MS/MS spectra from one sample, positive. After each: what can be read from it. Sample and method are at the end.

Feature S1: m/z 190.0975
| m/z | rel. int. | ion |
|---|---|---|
| 66.0341 | 10 | C4H4N+ loss of C6H8N2O |
| 73.0284 | 5 |  |
| 84.0446 | 19 | C4H6NO+ loss of C6H6N2 |
| 84.0896 | 1 |  |
| 87.0192 | 1 |  |
| 107.0604 | 47 | C6H7N2+ loss of C4H5NO |
| 118.0869 | 1 |  |
| 121.9656 | 3 |  |
| 125.0709 | 47 | C6H9N2O+ loss of C4H3N |
| 129.1288 | 1 |  |
| 148.0871 | 15 | C8H10N3+ loss of C2H2O |
| 149.0707 | 2 | C8H9N2O+ loss of C2H3N |
| 149.0817 | 3 |  |
| 150.0548 | 3 |  |
| 172.0866 | 2 | C10H10N3+ loss of H2O |
| 173.0820 | 2 |  |
| 190.0970 | 100 | precursor |
-> Likely formula C10H11N3O ([M+H]+, ion C10H12N3O+). (p = 0.71). Retention 6.1 min.
Possible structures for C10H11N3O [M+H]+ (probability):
- Cc1cc(C)n2c(=O)cc(C)nc2n1 (in silico) (12%)
- something else (88%)

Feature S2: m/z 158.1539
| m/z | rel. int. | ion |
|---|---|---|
| 57.0704 | 14 | C4H9+ loss of C5H11NO |
| 86.0606 | 3 | C4H8NO+ loss of C5H12 |
| 99.0806 | 19 | C6H11O+ loss of C3H9N |
| 100.0759 | 24 | C5H10NO+ loss of C4H10 |
| 102.0917 | 29 | C5H12NO+ loss of C4H8 |
| 112.0761 | 5 |  |
| 114.0908 | 4 | C6H12NO+ loss of C3H8 |
| 126.1634 | 3 |  |
| 135.9824 | 4 |  |
| 158.1541 | 100 | precursor |
-> Likely formula C9H19NO ([M+H]+, ion C9H20NO+). (p = 0.91). Retention 6.2 min.
Possible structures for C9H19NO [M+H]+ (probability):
- N,N-dibutylformamide, CCCCN(C=O)CCCC (8%)
- N-heptylacetamide, CCCCCCCNC(C)=O (5%)
- 3-methyl-N-propylpentanamide, CCCNC(=O)CC(C)CC (5%)
- something else (82%)

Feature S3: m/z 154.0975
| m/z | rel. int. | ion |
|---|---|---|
| 50.9259 | 1 |  |
| 59.0607 | 1 |  |
| 70.0655 | 7 | C4H8N+ loss of C3H4N2O |
| 74.8999 | 1 |  |
| 84.0443 | 2 |  |
| 84.0804 | 1 |  |
| 85.0397 | 1 |  |
| 89.0021 | 2 |  |
| 96.0442 | 2 |  |
| 109.0757 | 1 |  |
| 111.0548 | 2 |  |
| 111.0670 | 5 |  |
| 112.0507 | 7 | C4H6N3O+ loss of C3H6 |
| 112.0759 | 3 |  |
| 113.0709 | 3 |  |
| 114.0908 | 2 |  |
| 126.0662 | 100 | C5H8N3O+ loss of C2H4 |
| 127.0700 | 2 |  |
| 154.0975 | 86 | precursor |
-> Ion formula C7H12N3O+; adduct and structure open. (p = 1.00). Retention 6.2 min.

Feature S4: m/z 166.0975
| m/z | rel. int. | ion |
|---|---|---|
| 82.0653 | 1 |  |
| 83.0605 | 6 | C4H7N2+ loss of C4H5NO |
| 84.0445 | 32 | C4H6NO+ loss of C4H6N2 |
| 107.0605 | 1 |  |
| 121.0761 | 4 |  |
| 123.0913 | 3 |  |
| 124.0510 | 1 |  |
| 124.0870 | 100 | C6H10N3+ loss of C2H2O |
| 125.0711 | 12 | C6H9N2O+ loss of C2H3N |
| 125.0823 | 14 |  |
| 125.0904 | 3 |  |
| 126.0662 | 9 | C5H8N3O+ loss of C3H4 |
| 142.9670 | 3 |  |
| 148.0869 | 10 | C8H10N3+ loss of H2O |
| 149.0710 | 22 | C8H9N2O+ loss of NH3 |
| 150.0657 | 2 |  |
| 166.0975 | 94 | precursor |
-> Ion formula C8H12N3O+; adduct and structure open. (p = 1.00). Retention 6.2 min.

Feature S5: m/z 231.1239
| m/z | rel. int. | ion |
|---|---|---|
| 73.0994 | 1 |  |
| 82.0656 | 6 | C5H8N+ loss of C7H7N3O |
| 82.0696 | 1 |  |
| 83.0607 | 8 | C4H7N2+ loss of C8H8N2O |
| 84.0445 | 1 | C4H6NO+ loss of C8H9N3 |
| 107.0606 | 12 | C6H7N2+ loss of C6H8N2O |
| 124.0867 | 1 | C6H10N3+ loss of C6H5NO |
| 125.0708 | 2 | C6H9N2O+ loss of C6H6N2 |
| 144.9170 | 1 |  |
| 148.0870 | 12 | C8H10N3+ loss of C4H5NO |
| 149.0710 | 8 | C8H9N2O+ loss of C4H6N2 |
| 150.0664 | 25 | C7H8N3O+ loss of C5H7N |
| 172.0870 | 1 | C10H10N3+ loss of C2H5NO |
| 189.1138 | 6 | C10H13N4+ loss of C2H2O |
| 190.0978 | 4 | C10H12N3O+ loss of C2H3N |
| 231.1241 | 100 | precursor |
-> Likely formula C12H14N4O ([M+H]+, ion C12H15N4O+). (p = 0.93). Retention 6.2 min.
Possible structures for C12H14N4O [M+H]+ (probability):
- Cc1cc(-n2c(C)nc(C)cc2=O)nc(C)n1 (in silico) (6%)
- Cc1cc(N2N=C(C3CC3)CC2=O)nc(C)n1 (4%)
- something else (90%)

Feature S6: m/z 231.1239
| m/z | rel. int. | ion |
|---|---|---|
| 51.0799 | 1 |  |
| 66.0342 | 1 | C4H4N+ loss of C8H11N3O |
| 73.9233 | 1 |  |
| 82.0653 | 6 | C5H8N+ loss of C7H7N3O |
| 83.0607 | 8 | C4H7N2+ loss of C8H8N2O |
| 86.0800 | 1 |  |
| 98.9695 | 1 |  |
| 107.0604 | 11 | C6H7N2+ loss of C6H8N2O |
| 118.9497 | 2 |  |
| 120.9648 | 2 |  |
| 121.9725 | 8 |  |
| 122.9649 | 2 |  |
| 123.9726 | 5 |  |
| 125.0710 | 4 | C6H9N2O+ loss of C6H6N2 |
| 148.0868 | 11 | C8H10N3+ loss of C4H5NO |
| 149.0713 | 5 | C8H9N2O+ loss of C4H6N2 |
| 150.0663 | 23 | C7H8N3O+ loss of C5H7N |
| 165.9625 | 5 |  |
| 167.9621 | 4 |  |
| 189.1140 | 5 | C10H13N4+ loss of C2H2O |
| 190.0974 | 2 | C10H12N3O+ loss of C2H3N |
| 231.1242 | 100 | precursor |
-> Likely formula C12H14N4O ([M+H]+, ion C12H15N4O+). (p = 0.95). Retention 6.4 min.
Possible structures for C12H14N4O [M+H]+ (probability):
- Cc1cc(-n2c(C)nc(C)cc2=O)nc(C)n1 (in silico) (6%)
- Cc1cc(N2N=C(C3CC3)CC2=O)nc(C)n1 (4%)
- something else (90%)

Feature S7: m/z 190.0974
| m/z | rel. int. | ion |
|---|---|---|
| 66.0341 | 10 | C4H4N+ loss of C6H8N2O |
| 84.0445 | 28 | C4H6NO+ loss of C6H6N2 |
| 107.0603 | 54 | C6H7N2+ loss of C4H5NO |
| 108.0565 | 2 |  |
| 108.0636 | 2 |  |
| 118.9497 | 2 |  |
| 119.9571 | 2 |  |
| 120.9491 | 3 |  |
| 120.9649 | 6 |  |
| 121.9570 | 2 |  |
| 121.9737 | 11 |  |
| 122.9646 | 10 |  |
| 123.9724 | 23 |  |
| 125.0709 | 58 | C6H9N2O+ loss of C4H3N |
| 130.0253 | 2 |  |
| 136.9595 | 2 |  |
| 138.9590 | 3 |  |
| 145.9806 | 2 |  |
| 148.0872 | 15 | C8H10N3+ loss of C2H2O |
| 149.0708 | 4 | C8H9N2O+ loss of C2H3N |
| 150.0551 | 2 |  |
| 167.9626 | 6 |  |
| 190.0973 | 100 | precursor |
-> Likely formula C10H11N3O ([M+H]+, ion C10H12N3O+). (p = 0.92). Retention 6.5 min.
Possible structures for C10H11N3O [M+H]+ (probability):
- Cc1cc(C)n2c(=O)cc(C)nc2n1 (in silico) (20%)
- something else (80%)

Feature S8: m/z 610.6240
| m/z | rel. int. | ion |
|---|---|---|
| 55.9647 | 3 |  |
| 67.9004 | 4 |  |
| 146.0135 | 4 |  |
| 278.1439 | 5 |  |
| 281.2942 | 32 | C18H37N2+ |
| 282.2789 | 83 | C18H36NO+ |
| 283.2840 | 5 |  |
| 299.3055 | 20 | C18H39N2O+ |
| 309.3254 | 35 | C20H41N2+ |
| 310.3093 | 100 | C20H40NO+ |
| 311.3148 | 6 |  |
| 327.3370 | 28 | C20H43N2O+ |
| 406.8913 | 5 |  |
| 565.5667 | 22 | C36H73N2O2+ loss of C2H7N |
| 607.4122 | 4 |  |
-> Ion formula C38H80N3O2+; adduct and structure open. Another ion of the same compound would help confirm this. (p = 0.97). Retention 6.5 min.

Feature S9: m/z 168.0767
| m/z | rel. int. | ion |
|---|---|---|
| 59.0608 | 4 |  |
| 84.0445 | 1 |  |
| 85.0396 | 3 |  |
| 89.0597 | 1 |  |
| 102.9563 | 1 |  |
| 104.9519 | 2 |  |
| 109.0398 | 3 |  |
| 110.0601 | 1 |  |
| 117.9596 | 1 |  |
| 124.0871 | 1 |  |
| 125.0712 | 3 |  |
| 125.0821 | 11 |  |
| 125.9722 | 1 |  |
| 126.0662 | 24 | C5H8N3O+ loss of C2H2O |
| 127.0502 | 5 | C5H7N2O2+ loss of C2H3N |
| 127.0606 | 5 |  |
| 127.9679 | 3 |  |
| 150.0663 | 100 | C7H8N3O+ loss of H2O |
| 151.0697 | 4 |  |
| 168.0769 | 81 | precursor |
-> Likely formula C7H9N3O2 ([M+H]+, ion C7H10N3O2+). (p = 0.97). Retention 6.5 min.
Possible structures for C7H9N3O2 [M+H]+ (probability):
- N-(6-methoxypyrimidin-4-yl)acetamide, COc1cc(NC(C)=O)ncn1 (6%)
- CC(=O)c1c(N)nc(C)[nH]c1=O (in silico) (4%)
- N-(2-methyl-6-oxo-1H-pyrimidin-4-yl)acetamide, CC(=O)Nc1cc(=O)[nH]c(C)n1 (in silico) (3%)
- something else (87%)

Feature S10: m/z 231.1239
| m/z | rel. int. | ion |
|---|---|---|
| 73.9637 | 1 |  |
| 79.0194 | 1 |  |
| 82.0652 | 6 | C5H8N+ loss of C7H7N3O |
| 83.0606 | 8 | C4H7N2+ loss of C8H8N2O |
| 84.0446 | 1 | C4H6NO+ loss of C8H9N3 |
| 96.9207 | 1 |  |
| 107.0604 | 13 | C6H7N2+ loss of C6H8N2O |
| 111.1038 | 1 |  |
| 118.9488 | 1 |  |
| 120.9486 | 1 |  |
| 121.9730 | 4 |  |
| 123.9722 | 4 |  |
| 124.0868 | 1 | C6H10N3+ loss of C6H5NO |
| 125.0708 | 4 | C6H9N2O+ loss of C6H6N2 |
| 126.0169 | 1 |  |
| 148.0869 | 13 | C8H10N3+ loss of C4H5NO |
| 149.0709 | 6 | C8H9N2O+ loss of C4H6N2 |
| 150.0663 | 19 | C7H8N3O+ loss of C5H7N |
| 165.9626 | 5 |  |
| 166.0706 | 1 |  |
| 167.9619 | 4 |  |
| 173.0320 | 1 |  |
| 189.1136 | 5 | C10H13N4+ loss of C2H2O |
| 190.0968 | 1 | C10H12N3O+ loss of C2H3N |
| 231.1241 | 100 | precursor |
-> Likely formula C12H14N4O ([M+H]+, ion C12H15N4O+). (p = 0.95). Retention 6.6 min.
Possible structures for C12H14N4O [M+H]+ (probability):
- Cc1cc(-n2c(C)nc(C)cc2=O)nc(C)n1 (in silico) (6%)
- Cc1cc(N2N=C(C3CC3)CC2=O)nc(C)n1 (4%)
- something else (90%)

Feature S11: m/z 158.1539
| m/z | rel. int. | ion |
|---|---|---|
| 57.0704 | 8 | C4H9+ loss of C5H11NO |
| 58.0655 | 4 | C3H8N+ loss of C6H12O |
| 60.0448 | 4 | C2H6NO+ loss of C7H14 |
| 99.0804 | 26 | C6H11O+ loss of C3H9N |
| 99.0916 | 5 |  |
| 100.0757 | 44 | C5H10NO+ loss of C4H10 |
| 102.0914 | 40 | C5H12NO+ loss of C4H8 |
| 114.0912 | 4 | C6H12NO+ loss of C3H8 |
| 117.9594 | 7 |  |
| 135.9705 | 5 |  |
| 158.1541 | 100 | precursor |
-> Likely formula C9H19NO ([M+H]+, ion C9H20NO+). (p = 0.94). Retention 6.6 min.
Possible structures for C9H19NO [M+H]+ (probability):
- N,N-dibutylformamide, CCCCN(C=O)CCCC (8%)
- N-heptylacetamide, CCCCCCCNC(C)=O (5%)
- 3-methyl-N-propylpentanamide, CCCNC(=O)CC(C)CC (5%)
- something else (82%)

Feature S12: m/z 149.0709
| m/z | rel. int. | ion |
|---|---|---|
| 67.0296 | 4 | C3H3N2+ loss of C5H6O |
| 68.0498 | 20 | C4H6N+ loss of C4H3NO |
| 80.0500 | 6 | C5H6N+ loss of C3H3NO |
| 98.1023 | 3 |  |
| 112.8877 | 2 |  |
| 149.0715 | 100 | precursor |
-> Likely formula C8H8N2O ([M+H]+, ion C8H9N2O+). (p = 0.91). Retention 6.6 min.
Possible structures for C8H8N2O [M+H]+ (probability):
- 1-pyrrol-1-yl-3H-pyrrol-2-one, O=C1CC=CN1n1cccc1 (28%)
- 3-(pyrrol-1-ylmethyl)-1,2-oxazole, c1ccn(Cc2ccon2)c1 (9%)
- 5-pyrrol-1-yl-1,3-dihydropyrrol-2-one, O=C1CC=C(n2cccc2)N1 (6%)
- something else (57%)

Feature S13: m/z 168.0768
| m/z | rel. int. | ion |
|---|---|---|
| 59.0609 | 5 | C2H7N2+ loss of C5H3NO2 |
| 84.0443 | 1 |  |
| 85.0398 | 5 | C3H5N2O+ loss of C4H5NO |
| 104.9521 | 1 |  |
| 109.0395 | 4 |  |
| 109.0756 | 1 |  |
| 110.0599 | 1 |  |
| 117.9597 | 1 |  |
| 118.9674 | 3 |  |
| 125.0822 | 13 |  |
| 126.0663 | 28 | C5H8N3O+ loss of C2H2O |
| 127.0503 | 6 | C5H7N2O2+ loss of C2H3N |
| 127.0606 | 6 |  |
| 127.9676 | 2 |  |
| 149.0708 | 2 |  |
| 150.0663 | 100 | C7H8N3O+ loss of H2O |
| 151.0698 | 5 |  |
| 168.0768 | 81 | precursor |
-> Likely formula C7H9N3O2 ([M+H]+, ion C7H10N3O2+). (p = 0.96). Retention 6.7 min.
Possible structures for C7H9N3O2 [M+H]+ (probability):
- N-(6-methoxypyrimidin-4-yl)acetamide, COc1cc(NC(C)=O)ncn1 (6%)
- CC(=O)c1c(N)nc(C)[nH]c1=O (in silico) (4%)
- N-(2-methyl-6-oxo-1H-pyrimidin-4-yl)acetamide, CC(=O)Nc1cc(=O)[nH]c(C)n1 (in silico) (3%)
- something else (87%)

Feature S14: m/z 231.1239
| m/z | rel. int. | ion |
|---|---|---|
| 50.8951 | 1 |  |
| 54.0751 | 1 |  |
| 66.0339 | 1 | C4H4N+ loss of C8H11N3O |
| 76.0120 | 1 |  |
| 82.0653 | 5 | C5H8N+ loss of C7H7N3O |
| 83.0604 | 7 | C4H7N2+ loss of C8H8N2O |
| 84.0444 | 1 | C4H6NO+ loss of C8H9N3 |
| 101.8995 | 1 |  |
| 102.8986 | 1 |  |
| 107.0604 | 14 | C6H7N2+ loss of C6H8N2O |
| 120.9493 | 1 |  |
| 121.9564 | 1 |  |
| 121.9729 | 4 |  |
| 123.9725 | 6 |  |
| 125.0709 | 3 | C6H9N2O+ loss of C6H6N2 |
| 148.0866 | 13 | C8H10N3+ loss of C4H5NO |
| 149.0708 | 8 | C8H9N2O+ loss of C4H6N2 |
| 150.0662 | 22 | C7H8N3O+ loss of C5H7N |
| 165.9629 | 4 |  |
| 166.1413 | 1 |  |
| 167.9625 | 6 |  |
| 172.0875 | 1 | C10H10N3+ loss of C2H5NO |
| 183.1561 | 1 |  |
| 189.1137 | 4 | C10H13N4+ loss of C2H2O |
| 190.0974 | 5 | C10H12N3O+ loss of C2H3N |
| 231.1241 | 100 | precursor |
-> Likely formula C12H14N4O ([M+H]+, ion C12H15N4O+). (p = 0.95). Retention 6.7 min.
Possible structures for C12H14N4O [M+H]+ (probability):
- Cc1cc(-n2c(C)nc(C)cc2=O)nc(C)n1 (in silico) (6%)
- Cc1cc(N2N=C(C3CC3)CC2=O)nc(C)n1 (4%)
- something else (90%)

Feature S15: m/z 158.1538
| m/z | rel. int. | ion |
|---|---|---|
| 57.0704 | 14 | C4H9+ loss of C5H11NO |
| 58.0656 | 5 | C3H8N+ loss of C6H12O |
| 60.0449 | 4 | C2H6NO+ loss of C7H14 |
| 76.9335 | 3 |  |
| 99.0806 | 17 | C6H11O+ loss of C3H9N |
| 100.0756 | 26 | C5H10NO+ loss of C4H10 |
| 102.0912 | 33 | C5H12NO+ loss of C4H8 |
| 115.0871 | 4 |  |
| 116.0452 | 4 |  |
| 117.9597 | 7 |  |
| 158.1542 | 100 | precursor |
-> Likely formula C9H19NO ([M+H]+, ion C9H20NO+). (p = 0.93). Retention 6.8 min.
Possible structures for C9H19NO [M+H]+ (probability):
- N,N-dibutylformamide, CCCCN(C=O)CCCC (8%)
- N-heptylacetamide, CCCCCCCNC(C)=O (5%)
- 3-methyl-N-propylpentanamide, CCCNC(=O)CC(C)CC (5%)
- something else (82%)

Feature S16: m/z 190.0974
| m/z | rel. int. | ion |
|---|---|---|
| 66.0342 | 13 | C4H4N+ loss of C6H8N2O |
| 80.9306 | 2 |  |
| 84.0445 | 23 | C4H6NO+ loss of C6H6N2 |
| 107.0604 | 51 | C6H7N2+ loss of C4H5NO |
| 118.9490 | 2 |  |
| 120.9488 | 3 |  |
| 120.9652 | 2 |  |
| 121.9571 | 1 |  |
| 121.9730 | 8 |  |
| 122.9646 | 10 |  |
| 123.9725 | 21 |  |
| 125.0710 | 54 | C6H9N2O+ loss of C4H3N |
| 138.9596 | 2 |  |
| 148.0868 | 13 | C8H10N3+ loss of C2H2O |
| 149.0711 | 7 | C8H9N2O+ loss of C2H3N |
| 149.0820 | 5 |  |
| 150.0552 | 8 |  |
| 167.9633 | 2 |  |
| 175.1669 | 1 |  |
| 190.0976 | 100 | precursor |
-> Likely formula C10H11N3O ([M+H]+, ion C10H12N3O+). (p = 0.92). Retention 6.8 min.
Possible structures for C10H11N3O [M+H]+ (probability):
- Cc1cc(C)n2c(=O)cc(C)nc2n1 (in silico) (20%)
- something else (80%)

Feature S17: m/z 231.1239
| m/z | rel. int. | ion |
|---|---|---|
| 82.0654 | 6 | C5H8N+ loss of C7H7N3O |
| 83.0604 | 7 | C4H7N2+ loss of C8H8N2O |
| 84.0447 | 1 | C4H6NO+ loss of C8H9N3 |
| 104.0458 | 1 |  |
| 107.0604 | 14 | C6H7N2+ loss of C6H8N2O |
| 118.9498 | 1 |  |
| 119.9569 | 1 |  |
| 121.9728 | 5 |  |
| 123.9722 | 4 |  |
| 124.0869 | 1 | C6H10N3+ loss of C6H5NO |
| 125.0708 | 3 | C6H9N2O+ loss of C6H6N2 |
| 148.0870 | 12 | C8H10N3+ loss of C4H5NO |
| 149.0711 | 5 | C8H9N2O+ loss of C4H6N2 |
| 150.0664 | 21 | C7H8N3O+ loss of C5H7N |
| 165.9624 | 6 |  |
| 167.9626 | 4 |  |
| 189.1130 | 4 | C10H13N4+ loss of C2H2O |
| 190.0973 | 5 | C10H12N3O+ loss of C2H3N |
| 231.1239 | 100 | precursor |
-> Likely formula C12H14N4O ([M+H]+, ion C12H15N4O+). (p = 0.95). Retention 6.9 min.
Possible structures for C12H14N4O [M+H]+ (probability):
- Cc1cc(-n2c(C)nc(C)cc2=O)nc(C)n1 (in silico) (6%)
- Cc1cc(N2N=C(C3CC3)CC2=O)nc(C)n1 (4%)
- something else (90%)

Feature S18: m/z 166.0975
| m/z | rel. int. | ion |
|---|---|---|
| 82.0655 | 2 |  |
| 83.0605 | 2 |  |
| 84.0445 | 11 | C4H6NO+ loss of C4H6N2 |
| 85.0397 | 2 |  |
| 102.9562 | 4 |  |
| 115.9644 | 3 |  |
| 116.9721 | 3 |  |
| 121.0760 | 3 |  |
| 123.0919 | 3 |  |
| 124.0513 | 1 |  |
| 124.0870 | 100 | C6H10N3+ loss of C2H2O |
| 125.0711 | 11 | C6H9N2O+ loss of C2H3N |
| 125.0822 | 7 |  |
| 125.0907 | 4 |  |
| 125.9721 | 4 |  |
| 126.0663 | 7 | C5H8N3O+ loss of C3H4 |
| 142.9669 | 3 |  |
| 148.0872 | 3 |  |
| 149.0711 | 17 | C8H9N2O+ loss of NH3 |
| 150.0662 | 2 |  |
| 166.0976 | 57 | precursor |
-> Ion formula C8H12N3O+; adduct and structure open. (p = 1.00). Retention 7.0 min.

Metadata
Instrument: Q Exactive
Sample: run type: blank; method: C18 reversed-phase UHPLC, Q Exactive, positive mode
Project: EMP 500 Metabolomics
